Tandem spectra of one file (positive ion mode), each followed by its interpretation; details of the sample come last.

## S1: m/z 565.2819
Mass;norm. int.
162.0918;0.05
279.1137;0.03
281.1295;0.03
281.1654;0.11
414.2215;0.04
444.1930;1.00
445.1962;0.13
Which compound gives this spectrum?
Likely formula C34H36N4O4 ([M+H]+, ion C34H37N4O4+). Likely class: Benzene and substituted derivatives. It comes off at 9.7 min.
Fragment ions: 444.1930 C26H26N3O4+ (C8H11N lost) | 281.1654 C18H21N2O+ | 162.0918 C10H12NO+

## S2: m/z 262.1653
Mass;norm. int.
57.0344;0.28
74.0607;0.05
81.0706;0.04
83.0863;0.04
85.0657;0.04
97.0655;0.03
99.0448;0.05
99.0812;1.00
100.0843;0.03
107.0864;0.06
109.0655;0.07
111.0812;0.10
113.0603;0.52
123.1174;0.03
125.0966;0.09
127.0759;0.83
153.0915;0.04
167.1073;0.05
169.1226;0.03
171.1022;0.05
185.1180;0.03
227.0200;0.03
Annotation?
Likely formula C12H20O5 ([M+NH4]+, ion C12H24NO5+). It comes off at 9.7 min.
Fragment ions: 171.1022 C9H15O3+ (C3H9NO2 lost) | 167.1073 C10H15O2+ (C2H9NO3 lost) | 153.0915 C9H13O2+ (C3H11NO3 lost) | 127.0759 C7H11O2+ (C5H13NO3 lost) | 125.0966 C8H13O+ (C4H11NO4 lost) | 113.0603 C6H9O2+ (C6H15NO3 lost) | 111.0812 C7H11O+ (C5H13NO4 lost) | 109.0655 C7H9O+ (C5H15NO4 lost) | 107.0864 C8H11+ (C4H13NO5 lost) | 99.0812 C6H11O+ (C6H13NO4 lost) | 99.0448 C5H7O2+ (C7H17NO3 lost) | 81.0706 C6H9+ (C6H15NO5 lost) | 57.0344 C3H5O+

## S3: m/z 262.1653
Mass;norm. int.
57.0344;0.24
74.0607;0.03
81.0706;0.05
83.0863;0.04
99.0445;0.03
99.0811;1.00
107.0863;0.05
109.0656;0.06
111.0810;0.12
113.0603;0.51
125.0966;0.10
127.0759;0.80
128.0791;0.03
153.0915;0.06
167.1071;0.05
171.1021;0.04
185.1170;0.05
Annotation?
Likely formula C12H20O5 ([M+NH4]+, ion C12H24NO5+). It comes off at 9.7 min.
Fragment ions: 167.1071 C10H15O2+ (C2H9NO3 lost) | 153.0915 C9H13O2+ (C3H11NO3 lost) | 127.0759 C7H11O2+ (C5H13NO3 lost) | 125.0966 C8H13O+ (C4H11NO4 lost) | 113.0603 C6H9O2+ (C6H15NO3 lost) | 111.0810 C7H11O+ (C5H13NO4 lost) | 109.0656 C7H9O+ (C5H15NO4 lost) | 107.0863 C8H11+ (C4H13NO5 lost) | 99.0811 C6H11O+ (C6H13NO4 lost) | 83.0863 C6H11+ (C6H13NO5 lost) | 81.0706 C6H9+ (C6H15NO5 lost) | 57.0344 C3H5O+

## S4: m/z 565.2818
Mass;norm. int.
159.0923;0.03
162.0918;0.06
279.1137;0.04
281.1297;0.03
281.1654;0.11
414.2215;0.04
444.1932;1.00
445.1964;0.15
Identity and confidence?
Likely formula C34H36N4O4 ([M+H]+, ion C34H37N4O4+). It comes off at 9.7 min.
Fragment ions: 444.1932 C26H26N3O4+ (C8H11N lost) | 281.1654 C18H21N2O+ | 279.1137 C17H15N2O2+ | 162.0918 C10H12NO+

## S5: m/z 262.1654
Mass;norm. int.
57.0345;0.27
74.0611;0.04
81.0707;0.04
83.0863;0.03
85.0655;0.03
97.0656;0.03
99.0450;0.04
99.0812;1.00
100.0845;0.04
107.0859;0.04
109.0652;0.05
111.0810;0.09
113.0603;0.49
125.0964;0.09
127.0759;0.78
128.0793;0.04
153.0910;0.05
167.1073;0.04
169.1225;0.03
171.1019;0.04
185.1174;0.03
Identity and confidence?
Likely formula C12H20O5 ([M+NH4]+, ion C12H24NO5+). It comes off at 9.7 min.
Fragment ions: 171.1019 C9H15O3+ (C3H9NO2 lost) | 153.0910 C9H13O2+ (C3H11NO3 lost) | 127.0759 C7H11O2+ (C5H13NO3 lost) | 125.0964 C8H13O+ (C4H11NO4 lost) | 113.0603 C6H9O2+ (C6H15NO3 lost) | 111.0810 C7H11O+ (C5H13NO4 lost) | 109.0652 C7H9O+ (C5H15NO4 lost) | 99.0812 C6H11O+ (C6H13NO4 lost) | 99.0450 C5H7O2+ (C7H17NO3 lost) | 81.0707 C6H9+ (C6H15NO5 lost) | 57.0345 C3H5O+

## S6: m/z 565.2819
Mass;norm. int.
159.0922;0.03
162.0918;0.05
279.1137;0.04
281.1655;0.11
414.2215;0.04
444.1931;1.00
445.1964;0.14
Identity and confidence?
Likely formula C34H36N4O4 ([M+H]+, ion C34H37N4O4+). Likely class: Benzene and substituted derivatives. It comes off at 9.7 min.
Fragment ions: 444.1931 C26H26N3O4+ (C8H11N lost) | 281.1655 C18H21N2O+ | 162.0918 C10H12NO+

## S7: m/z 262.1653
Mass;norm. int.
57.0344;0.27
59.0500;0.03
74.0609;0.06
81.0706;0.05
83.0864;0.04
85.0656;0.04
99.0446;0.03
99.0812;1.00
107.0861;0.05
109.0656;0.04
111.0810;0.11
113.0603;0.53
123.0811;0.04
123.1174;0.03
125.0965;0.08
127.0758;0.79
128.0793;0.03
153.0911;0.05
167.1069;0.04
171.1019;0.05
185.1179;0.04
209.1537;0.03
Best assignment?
Likely formula C12H20O5 ([M+NH4]+, ion C12H24NO5+). It comes off at 9.7 min.
Fragment ions: 171.1019 C9H15O3+ (C3H9NO2 lost) | 167.1069 C10H15O2+ (C2H9NO3 lost) | 153.0911 C9H13O2+ (C3H11NO3 lost) | 127.0758 C7H11O2+ (C5H13NO3 lost) | 125.0965 C8H13O+ (C4H11NO4 lost) | 123.0811 C8H11O+ (C4H13NO4 lost) | 113.0603 C6H9O2+ (C6H15NO3 lost) | 111.0810 C7H11O+ (C5H13NO4 lost) | 109.0656 C7H9O+ (C5H15NO4 lost) | 107.0861 C8H11+ (C4H13NO5 lost) | 99.0812 C6H11O+ (C6H13NO4 lost) | 83.0864 C6H11+ (C6H13NO5 lost) | 81.0706 C6H9+ (C6H15NO5 lost) | 57.0344 C3H5O+

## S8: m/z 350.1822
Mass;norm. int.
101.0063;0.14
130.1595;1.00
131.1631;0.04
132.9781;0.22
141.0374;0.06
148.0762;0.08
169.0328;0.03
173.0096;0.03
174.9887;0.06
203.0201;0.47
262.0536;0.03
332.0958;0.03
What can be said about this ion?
Unknown. It comes off at 9.7 min.

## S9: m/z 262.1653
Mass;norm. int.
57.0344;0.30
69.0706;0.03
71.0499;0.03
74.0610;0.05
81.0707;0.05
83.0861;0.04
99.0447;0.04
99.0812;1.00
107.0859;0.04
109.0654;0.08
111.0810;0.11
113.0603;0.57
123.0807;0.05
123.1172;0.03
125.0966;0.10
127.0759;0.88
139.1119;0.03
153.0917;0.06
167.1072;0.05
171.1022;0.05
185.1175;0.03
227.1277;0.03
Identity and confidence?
Likely formula C12H20O5 ([M+NH4]+, ion C12H24NO5+). It comes off at 9.7 min.
Fragment ions: 171.1022 C9H15O3+ (C3H9NO2 lost) | 167.1072 C10H15O2+ (C2H9NO3 lost) | 153.0917 C9H13O2+ (C3H11NO3 lost) | 127.0759 C7H11O2+ (C5H13NO3 lost) | 125.0966 C8H13O+ (C4H11NO4 lost) | 123.0807 C8H11O+ (C4H13NO4 lost) | 113.0603 C6H9O2+ (C6H15NO3 lost) | 111.0810 C7H11O+ (C5H13NO4 lost) | 109.0654 C7H9O+ (C5H15NO4 lost) | 107.0859 C8H11+ (C4H13NO5 lost) | 99.0812 C6H11O+ (C6H13NO4 lost) | 99.0447 C5H7O2+ (C7H17NO3 lost) | 83.0861 C6H11+ (C6H13NO5 lost) | 81.0707 C6H9+ (C6H15NO5 lost) | 57.0344 C3H5O+

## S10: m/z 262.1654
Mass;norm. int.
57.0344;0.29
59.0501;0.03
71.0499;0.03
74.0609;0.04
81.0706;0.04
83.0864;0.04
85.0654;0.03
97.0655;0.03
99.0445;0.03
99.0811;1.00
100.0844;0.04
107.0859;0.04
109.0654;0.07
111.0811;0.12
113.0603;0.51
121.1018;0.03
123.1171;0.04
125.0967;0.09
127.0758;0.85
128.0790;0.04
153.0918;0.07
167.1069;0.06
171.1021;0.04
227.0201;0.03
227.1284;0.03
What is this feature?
Likely formula C12H20O5 ([M+NH4]+, ion C12H24NO5+). It comes off at 9.7 min.
Fragment ions: 171.1021 C9H15O3+ (C3H9NO2 lost) | 167.1069 C10H15O2+ (C2H9NO3 lost) | 153.0918 C9H13O2+ (C3H11NO3 lost) | 127.0758 C7H11O2+ (C5H13NO3 lost) | 125.0967 C8H13O+ (C4H11NO4 lost) | 113.0603 C6H9O2+ (C6H15NO3 lost) | 111.0811 C7H11O+ (C5H13NO4 lost) | 109.0654 C7H9O+ (C5H15NO4 lost) | 107.0859 C8H11+ (C4H13NO5 lost) | 99.0811 C6H11O+ (C6H13NO4 lost) | 81.0706 C6H9+ (C6H15NO5 lost) | 57.0344 C3H5O+

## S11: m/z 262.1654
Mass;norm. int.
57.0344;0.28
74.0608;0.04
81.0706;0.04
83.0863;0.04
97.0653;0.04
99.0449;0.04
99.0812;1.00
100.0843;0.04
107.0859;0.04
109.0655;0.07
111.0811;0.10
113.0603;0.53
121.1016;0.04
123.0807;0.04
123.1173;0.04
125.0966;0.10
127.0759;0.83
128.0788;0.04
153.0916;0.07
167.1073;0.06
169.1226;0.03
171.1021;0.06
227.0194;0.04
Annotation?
Likely formula C12H20O5 ([M+NH4]+, ion C12H24NO5+). It comes off at 9.7 min.
Fragment ions: 171.1021 C9H15O3+ (C3H9NO2 lost) | 167.1073 C10H15O2+ (C2H9NO3 lost) | 153.0916 C9H13O2+ (C3H11NO3 lost) | 127.0759 C7H11O2+ (C5H13NO3 lost) | 125.0966 C8H13O+ (C4H11NO4 lost) | 113.0603 C6H9O2+ (C6H15NO3 lost) | 111.0811 C7H11O+ (C5H13NO4 lost) | 109.0655 C7H9O+ (C5H15NO4 lost) | 99.0812 C6H11O+ (C6H13NO4 lost) | 99.0449 C5H7O2+ (C7H17NO3 lost) | 97.0653 C6H9O+ (C6H15NO4 lost) | 57.0344 C3H5O+

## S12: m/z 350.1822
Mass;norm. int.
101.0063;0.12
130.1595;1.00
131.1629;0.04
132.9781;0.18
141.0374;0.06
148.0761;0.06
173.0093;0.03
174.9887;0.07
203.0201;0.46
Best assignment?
Unassigned. It comes off at 9.8 min.

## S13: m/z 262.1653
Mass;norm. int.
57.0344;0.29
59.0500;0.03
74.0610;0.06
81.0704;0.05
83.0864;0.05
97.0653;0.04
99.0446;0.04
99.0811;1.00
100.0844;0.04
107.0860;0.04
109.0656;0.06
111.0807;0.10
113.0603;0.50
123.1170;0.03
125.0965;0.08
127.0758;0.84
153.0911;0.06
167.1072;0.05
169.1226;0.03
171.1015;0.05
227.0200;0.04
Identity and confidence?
Likely formula C12H20O5 ([M+NH4]+, ion C12H24NO5+). It comes off at 9.8 min.
Fragment ions: 167.1072 C10H15O2+ (C2H9NO3 lost) | 153.0911 C9H13O2+ (C3H11NO3 lost) | 127.0758 C7H11O2+ (C5H13NO3 lost) | 125.0965 C8H13O+ (C4H11NO4 lost) | 113.0603 C6H9O2+ (C6H15NO3 lost) | 111.0807 C7H11O+ (C5H13NO4 lost) | 109.0656 C7H9O+ (C5H15NO4 lost) | 99.0811 C6H11O+ (C6H13NO4 lost) | 83.0864 C6H11+ (C6H13NO5 lost) | 81.0704 C6H9+ (C6H15NO5 lost) | 57.0344 C3H5O+

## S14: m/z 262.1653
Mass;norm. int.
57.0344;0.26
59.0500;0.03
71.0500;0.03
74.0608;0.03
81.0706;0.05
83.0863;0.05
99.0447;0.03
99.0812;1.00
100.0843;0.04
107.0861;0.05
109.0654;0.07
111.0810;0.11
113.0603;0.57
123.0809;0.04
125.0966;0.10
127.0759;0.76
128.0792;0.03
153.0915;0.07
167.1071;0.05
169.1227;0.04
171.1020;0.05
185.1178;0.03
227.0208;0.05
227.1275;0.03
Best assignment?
Likely formula C12H20O5 ([M+NH4]+, ion C12H24NO5+). It comes off at 9.8 min.
Fragment ions: 171.1020 C9H15O3+ (C3H9NO2 lost) | 169.1227 C10H17O2+ (C2H7NO3 lost) | 167.1071 C10H15O2+ (C2H9NO3 lost) | 153.0915 C9H13O2+ (C3H11NO3 lost) | 127.0759 C7H11O2+ (C5H13NO3 lost) | 125.0966 C8H13O+ (C4H11NO4 lost) | 113.0603 C6H9O2+ (C6H15NO3 lost) | 111.0810 C7H11O+ (C5H13NO4 lost) | 109.0654 C7H9O+ (C5H15NO4 lost) | 107.0861 C8H11+ (C4H13NO5 lost) | 99.0812 C6H11O+ (C6H13NO4 lost) | 83.0863 C6H11+ (C6H13NO5 lost) | 81.0706 C6H9+ (C6H15NO5 lost) | 57.0344 C3H5O+

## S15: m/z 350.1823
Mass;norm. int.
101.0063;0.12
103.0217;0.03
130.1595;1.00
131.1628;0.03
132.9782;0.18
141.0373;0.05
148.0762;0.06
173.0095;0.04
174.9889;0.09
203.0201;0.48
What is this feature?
Not annotated. It comes off at 9.8 min.

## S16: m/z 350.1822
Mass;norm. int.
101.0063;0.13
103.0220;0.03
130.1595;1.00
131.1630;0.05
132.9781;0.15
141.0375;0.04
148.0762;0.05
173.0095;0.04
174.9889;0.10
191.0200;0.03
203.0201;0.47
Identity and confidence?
Unknown. It comes off at 9.8 min.

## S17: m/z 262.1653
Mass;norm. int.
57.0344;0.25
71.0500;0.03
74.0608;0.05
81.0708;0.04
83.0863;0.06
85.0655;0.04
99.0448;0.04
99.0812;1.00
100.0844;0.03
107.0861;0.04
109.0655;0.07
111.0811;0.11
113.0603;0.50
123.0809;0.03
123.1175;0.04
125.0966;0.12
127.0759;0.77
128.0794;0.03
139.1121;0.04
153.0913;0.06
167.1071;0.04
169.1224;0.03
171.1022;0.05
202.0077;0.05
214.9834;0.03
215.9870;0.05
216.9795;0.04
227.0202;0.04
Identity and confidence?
Likely formula C12H20O5 ([M+NH4]+, ion C12H24NO5+). It comes off at 9.8 min.
Fragment ions: 171.1022 C9H15O3+ (C3H9NO2 lost) | 153.0913 C9H13O2+ (C3H11NO3 lost) | 127.0759 C7H11O2+ (C5H13NO3 lost) | 125.0966 C8H13O+ (C4H11NO4 lost) | 113.0603 C6H9O2+ (C6H15NO3 lost) | 111.0811 C7H11O+ (C5H13NO4 lost) | 109.0655 C7H9O+ (C5H15NO4 lost) | 107.0861 C8H11+ (C4H13NO5 lost) | 99.0812 C6H11O+ (C6H13NO4 lost) | 83.0863 C6H11+ (C6H13NO5 lost) | 81.0708 C6H9+ (C6H15NO5 lost) | 57.0344 C3H5O+

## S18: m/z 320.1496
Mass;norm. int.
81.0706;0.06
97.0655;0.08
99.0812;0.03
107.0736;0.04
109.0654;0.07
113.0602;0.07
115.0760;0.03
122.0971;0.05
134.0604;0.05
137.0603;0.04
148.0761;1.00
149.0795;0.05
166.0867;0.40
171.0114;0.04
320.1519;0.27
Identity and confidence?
Likely formula C17H21NO5 ([M+H]+, ion C17H22NO5+). It comes off at 9.8 min.
Fragment ions: 320.1519 C17H22NO5+ (precursor) | 166.0867 C9H12NO2+ (C8H10O3 lost) | 148.0761 C9H10NO+ (C8H12O4 lost) | 134.0604 C8H8NO+ (C9H14O4 lost) | 122.0971 C8H12N+ (C9H10O5 lost) | 113.0602 C6H9O2+ | 109.0654 C7H9O+ | 97.0655 C6H9O+ | 81.0706 C6H9+

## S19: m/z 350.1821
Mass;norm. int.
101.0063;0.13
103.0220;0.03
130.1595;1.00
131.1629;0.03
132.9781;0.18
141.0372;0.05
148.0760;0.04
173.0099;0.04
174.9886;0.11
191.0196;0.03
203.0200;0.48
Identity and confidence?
Not annotated. It comes off at 9.8 min.

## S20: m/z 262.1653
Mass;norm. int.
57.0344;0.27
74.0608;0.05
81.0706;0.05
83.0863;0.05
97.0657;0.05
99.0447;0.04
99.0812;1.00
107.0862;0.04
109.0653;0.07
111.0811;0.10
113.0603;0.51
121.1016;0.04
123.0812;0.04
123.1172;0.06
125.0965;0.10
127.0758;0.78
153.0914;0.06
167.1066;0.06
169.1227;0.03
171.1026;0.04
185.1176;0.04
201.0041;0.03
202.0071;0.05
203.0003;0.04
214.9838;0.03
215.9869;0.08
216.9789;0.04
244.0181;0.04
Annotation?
Likely formula C12H20O5 ([M+NH4]+, ion C12H24NO5+). It comes off at 9.8 min.
Fragment ions: 171.1026 C9H15O3+ (C3H9NO2 lost) | 167.1066 C10H15O2+ (C2H9NO3 lost) | 153.0914 C9H13O2+ (C3H11NO3 lost) | 127.0758 C7H11O2+ (C5H13NO3 lost) | 125.0965 C8H13O+ (C4H11NO4 lost) | 123.1172 C9H15+ (C3H9NO5 lost) | 123.0812 C8H11O+ (C4H13NO4 lost) | 113.0603 C6H9O2+ (C6H15NO3 lost) | 111.0811 C7H11O+ (C5H13NO4 lost) | 109.0653 C7H9O+ (C5H15NO4 lost) | 107.0862 C8H11+ (C4H13NO5 lost) | 99.0812 C6H11O+ (C6H13NO4 lost) | 97.0657 C6H9O+ (C6H15NO4 lost) | 83.0863 C6H11+ (C6H13NO5 lost) | 81.0706 C6H9+ (C6H15NO5 lost) | 57.0344 C3H5O+

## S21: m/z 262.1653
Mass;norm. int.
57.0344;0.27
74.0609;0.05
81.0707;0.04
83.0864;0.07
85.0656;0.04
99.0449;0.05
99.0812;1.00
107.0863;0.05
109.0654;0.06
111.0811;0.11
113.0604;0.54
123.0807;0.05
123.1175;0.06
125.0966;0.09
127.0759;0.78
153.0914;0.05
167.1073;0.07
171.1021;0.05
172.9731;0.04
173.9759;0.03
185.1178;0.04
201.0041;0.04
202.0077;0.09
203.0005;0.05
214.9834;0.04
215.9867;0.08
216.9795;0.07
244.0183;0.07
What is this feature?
Likely formula C12H20O5 ([M+NH4]+, ion C12H24NO5+). It comes off at 9.8 min.
Fragment ions: 171.1021 C9H15O3+ (C3H9NO2 lost) | 167.1073 C10H15O2+ (C2H9NO3 lost) | 153.0914 C9H13O2+ (C3H11NO3 lost) | 127.0759 C7H11O2+ (C5H13NO3 lost) | 125.0966 C8H13O+ (C4H11NO4 lost) | 123.1175 C9H15+ (C3H9NO5 lost) | 123.0807 C8H11O+ (C4H13NO4 lost) | 113.0604 C6H9O2+ (C6H15NO3 lost) | 111.0811 C7H11O+ (C5H13NO4 lost) | 109.0654 C7H9O+ (C5H15NO4 lost) | 107.0863 C8H11+ (C4H13NO5 lost) | 99.0812 C6H11O+ (C6H13NO4 lost) | 99.0449 C5H7O2+ (C7H17NO3 lost) | 83.0864 C6H11+ (C6H13NO5 lost) | 57.0344 C3H5O+

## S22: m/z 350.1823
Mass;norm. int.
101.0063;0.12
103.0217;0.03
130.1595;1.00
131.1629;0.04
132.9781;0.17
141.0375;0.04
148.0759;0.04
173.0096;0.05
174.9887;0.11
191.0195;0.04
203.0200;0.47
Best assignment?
Not annotated. It comes off at 9.8 min.

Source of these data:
Source given for the study: environmental samples
This injection: method: hydroxyl derivatization; material: fracking fluid
Dataset: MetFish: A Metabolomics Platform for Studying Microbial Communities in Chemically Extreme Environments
